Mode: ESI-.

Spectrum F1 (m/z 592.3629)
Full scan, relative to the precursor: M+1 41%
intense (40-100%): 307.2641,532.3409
Lipid: LPC 20:2 (C28H54NO7P, [M+HCOO]-). It comes off at 129 s. Collision energy 25.
Fragment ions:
  532.3409 = C27H51NO7P- (loss of C2H4O2)
  307.2641 = C20H35O2-

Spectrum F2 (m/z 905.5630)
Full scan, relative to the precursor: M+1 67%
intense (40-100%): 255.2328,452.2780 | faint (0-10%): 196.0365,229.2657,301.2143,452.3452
Ion formula C42H87N2O14P2-; adduct and structure open. Likely class: Glycerophospholipids. Confidence 0.95. It comes off at 129 s. Collision energy 25.
Fragment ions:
  452.2780 = C21H43NO7P-
  255.2328 = C16H31O2-
  229.2657 = C14H33N2-

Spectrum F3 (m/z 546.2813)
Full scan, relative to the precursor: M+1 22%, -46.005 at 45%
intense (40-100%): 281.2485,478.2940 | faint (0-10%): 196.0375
Ion formula C24H46NNaO9P-; adduct and structure open. Likely class: Glycerophospholipids. This ion alone may not settle the call. Confidence 0.97. It comes off at 131 s. Collision energy 25.
Fragment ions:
  478.2940 = C23H45NO7P- (loss of CHNaO2)
  281.2485 = C18H33O2-

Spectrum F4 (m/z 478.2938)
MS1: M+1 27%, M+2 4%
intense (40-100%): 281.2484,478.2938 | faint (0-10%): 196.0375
Ion formula C23H45NO7P-; adduct and structure open. Likely class: Glycerophospholipids. May be an in-source fragment. Confidence 1.00. It comes off at 131 s. Collision energy 25.
Fragment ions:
  478.2938 = precursor
  281.2484 = C18H33O2-
  196.0375 = C5H11NO5P-

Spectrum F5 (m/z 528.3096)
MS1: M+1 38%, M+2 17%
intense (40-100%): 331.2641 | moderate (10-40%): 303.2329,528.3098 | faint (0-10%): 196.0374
lysophosphatidylethanolamine; LPE 22:4; C27H48NO7P; [M-H]-. It comes off at 131 s. Collision energy 25.
Fragment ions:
  528.3098 = precursor
  331.2641 = C22H35O2-
  303.2329 = C20H31O2-
  196.0374 = C5H11NO5P-

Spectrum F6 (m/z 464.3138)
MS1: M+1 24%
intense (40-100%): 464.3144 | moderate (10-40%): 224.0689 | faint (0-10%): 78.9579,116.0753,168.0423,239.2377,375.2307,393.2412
Ion formula C23H47NO6P-; adduct and structure open. Confidence 0.99. It comes off at 134 s. Collision energy 25.
Fragment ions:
  464.3144 = precursor
  393.2412 = C19H38O6P- (loss of C4H9N)
  375.2307 = C19H36O5P- (loss of C4H11NO)
  239.2377 = C16H31O-
  224.0689 = C7H15NO5P-
  168.0423 = C4H11NO4P-

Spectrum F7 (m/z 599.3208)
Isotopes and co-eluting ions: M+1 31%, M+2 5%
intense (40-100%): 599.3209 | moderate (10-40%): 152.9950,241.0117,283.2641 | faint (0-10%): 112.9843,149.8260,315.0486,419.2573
Lipid: LPI 18:0 (C27H53O12P, [M-H]-). It comes off at 135 s. Collision energy 25.
Fragment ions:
  599.3209 = precursor
  419.2573 = C21H40O6P-
  315.0486 = C9H16O10P-
  283.2641 = C18H35O2-
  241.0117 = C6H10O8P-
  152.9950 = C3H6O5P-

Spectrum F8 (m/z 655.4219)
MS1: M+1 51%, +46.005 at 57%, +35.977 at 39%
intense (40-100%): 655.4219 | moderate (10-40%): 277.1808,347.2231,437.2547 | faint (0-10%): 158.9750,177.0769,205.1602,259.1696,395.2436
Ion formula C39H59O8-; adduct and structure open. Likely class: Benzene and substituted derivatives. Confidence 1.00. It comes off at 136 s. Collision energy 25.
Fragment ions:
  655.4219 = precursor
  437.2547 = C24H37O7-
  395.2436 = C22H35O6-
  347.2231 = C21H31O4-
  277.1808 = C17H25O3-
  259.1696 = C17H23O2-
  205.1602 = C14H21O-
  177.0769 = C7H13O5-

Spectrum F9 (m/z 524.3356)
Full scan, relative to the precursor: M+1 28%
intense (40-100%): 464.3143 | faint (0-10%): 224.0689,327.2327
Ion formula C25H51NO8P-; adduct and structure open. Confidence 0.99. It comes off at 137 s. Collision energy 25.
Fragment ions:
  464.3143 = C23H47NO6P- (loss of C2H4O2)
  327.2327 = C22H31O2-
  224.0689 = C7H15NO5P-

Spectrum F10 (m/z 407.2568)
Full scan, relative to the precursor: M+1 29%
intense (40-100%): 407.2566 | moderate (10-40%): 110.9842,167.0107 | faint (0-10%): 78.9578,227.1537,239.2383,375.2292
Ion formula C20H40O6P-; adduct and structure open. Confidence 0.95. It comes off at 137 s. Collision energy 25.
Fragment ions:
  407.2566 = precursor
  375.2292 = C19H36O5P- (loss of CH4O)
  239.2383 = C16H31O-
  167.0107 = C4H8O5P-
  110.9842 = CH4O4P-

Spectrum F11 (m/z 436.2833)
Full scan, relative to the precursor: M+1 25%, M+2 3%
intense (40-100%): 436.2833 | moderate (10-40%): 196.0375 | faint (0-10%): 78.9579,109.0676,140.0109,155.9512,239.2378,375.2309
Ion formula C21H43NO6P-; adduct and structure open. Likely class: Glycerophospholipids. Confidence 1.00. It comes off at 139 s. Collision energy 25.
Fragment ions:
  436.2833 = precursor
  375.2309 = C19H36O5P- (loss of C2H7NO)
  239.2378 = C16H31O-
  196.0375 = C5H11NO5P-
  140.0109 = C2H7NO4P-

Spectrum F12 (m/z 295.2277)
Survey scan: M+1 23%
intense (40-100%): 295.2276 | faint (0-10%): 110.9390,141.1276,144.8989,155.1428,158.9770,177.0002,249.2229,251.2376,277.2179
Ion formula C18H31O3-; adduct and structure open. Confidence 0.99. It comes off at 139 s. Collision energy 25.
Fragment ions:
  295.2276 = precursor
  277.2179 = C18H29O2- (loss of H2O)
  251.2376 = C17H31O- (loss of CO2)
  249.2229 = C17H29O- (loss of CH2O2)
  141.1276 = C9H17O-

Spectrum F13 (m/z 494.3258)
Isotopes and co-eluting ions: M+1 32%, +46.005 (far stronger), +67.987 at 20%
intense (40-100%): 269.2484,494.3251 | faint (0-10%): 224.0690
Ion formula C24H49NO7P-; adduct and structure open. Likely class: Glycerophospholipids. Confidence 0.97. It comes off at 140 s. Collision energy 25.
Fragment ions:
  494.3251 = precursor
  269.2484 = C17H33O2-
  224.0690 = C7H15NO5P-

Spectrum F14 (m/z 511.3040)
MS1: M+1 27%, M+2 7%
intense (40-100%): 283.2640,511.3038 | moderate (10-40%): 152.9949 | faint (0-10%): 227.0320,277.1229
LPG 18:0, C24H49O9P, [M-H]-; lysophosphatidylglycerol by its class-specific fragments. It comes off at 140 s. Collision energy 25.
Fragment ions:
  511.3038 = precursor
  283.2640 = C18H35O2-
  227.0320 = C6H12O7P-
  152.9949 = C3H6O5P-

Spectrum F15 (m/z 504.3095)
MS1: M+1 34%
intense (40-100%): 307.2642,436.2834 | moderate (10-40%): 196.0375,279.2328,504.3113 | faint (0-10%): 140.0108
lysophosphatidylethanolamine; LPE 20:2; C25H48NO7P; [M-H]-. It comes off at 144 s. Collision energy 25.
Fragment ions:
  504.3113 = precursor
  436.2834 = C21H43NO6P- (loss of C4H4O)
  307.2642 = C20H35O2-
  279.2328 = C18H31O2-
  196.0375 = C5H11NO5P-
  140.0108 = C2H7NO4P-

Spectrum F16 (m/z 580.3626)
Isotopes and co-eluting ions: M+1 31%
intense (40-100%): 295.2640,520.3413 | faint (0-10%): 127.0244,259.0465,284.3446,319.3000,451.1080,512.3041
Lipid: LPC 19:1 (C27H54NO7P, [M+HCOO]-). It comes off at 144 s. Collision energy 25.
Fragment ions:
  520.3413 = C26H51NO7P- (loss of C2H4O2)
  319.3000 = C22H39O-
  295.2640 = C19H35O2-
  127.0244 = C2H7O6-

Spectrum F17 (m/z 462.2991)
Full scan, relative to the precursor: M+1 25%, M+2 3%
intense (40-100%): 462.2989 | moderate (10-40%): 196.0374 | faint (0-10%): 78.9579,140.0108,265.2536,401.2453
Ion formula C23H45NO6P-; adduct and structure open. Likely class: Glycerophospholipids. Confidence 0.99. It comes off at 151 s. Collision energy 25.
Fragment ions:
  462.2989 = precursor
  401.2453 = C21H38O5P- (loss of C2H7NO)
  265.2536 = C18H33O-
  196.0374 = C5H11NO5P-
  140.0108 = C2H7NO4P-

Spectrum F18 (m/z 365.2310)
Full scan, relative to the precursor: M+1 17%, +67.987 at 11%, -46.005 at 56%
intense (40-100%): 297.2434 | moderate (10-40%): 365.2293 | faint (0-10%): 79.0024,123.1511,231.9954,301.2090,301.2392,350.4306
Ion formula C19H34NaO5-; adduct and structure open. This ion alone may not settle the call. Confidence 0.91. It comes off at 159 s. Collision energy 25.
Fragment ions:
  365.2293 = precursor
  297.2434 = C18H33O3- (loss of CHNaO2)

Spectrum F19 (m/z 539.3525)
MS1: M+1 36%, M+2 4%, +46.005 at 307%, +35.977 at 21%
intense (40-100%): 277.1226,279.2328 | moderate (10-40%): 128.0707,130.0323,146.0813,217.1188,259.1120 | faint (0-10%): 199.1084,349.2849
Ion formula C29H51N2O5S-; adduct and structure open. Likely class: Fatty Acyls. Confidence 0.98. It comes off at 164 s. Collision energy 25.
Fragment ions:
  349.2849 = C21H37N2O2-
  279.2328 = C18H31O2-
  217.1188 = C9H17N2O4-
  199.1084 = C9H15N2O3-
  146.0813 = C6H12NO3-
  130.0323 = C5H8NOS-
  128.0707 = C6H10NO2-

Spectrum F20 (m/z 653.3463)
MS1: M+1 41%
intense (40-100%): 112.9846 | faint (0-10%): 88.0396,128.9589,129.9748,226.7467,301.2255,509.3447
Ion C31H52F3N2O7S-, likely [M+CF3COO]- of C29H52N2O5S; structure open. This ion alone may not settle the call. Confidence 0.90. It comes off at 165 s. Collision energy 25.
Fragment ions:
  112.9846 = C2F3O2-
  88.0396 = C3H6NO2-

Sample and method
Source: Mus musculus
Mass spectrometer: Thermo Q Exactive Plus Orbitrap
Method: negative mode, reversed phase C18
Treatment: 24 h fasting then N-acetylcysteine
Time: 3 h NAC
Material: liver
Genotype: wild type
Sample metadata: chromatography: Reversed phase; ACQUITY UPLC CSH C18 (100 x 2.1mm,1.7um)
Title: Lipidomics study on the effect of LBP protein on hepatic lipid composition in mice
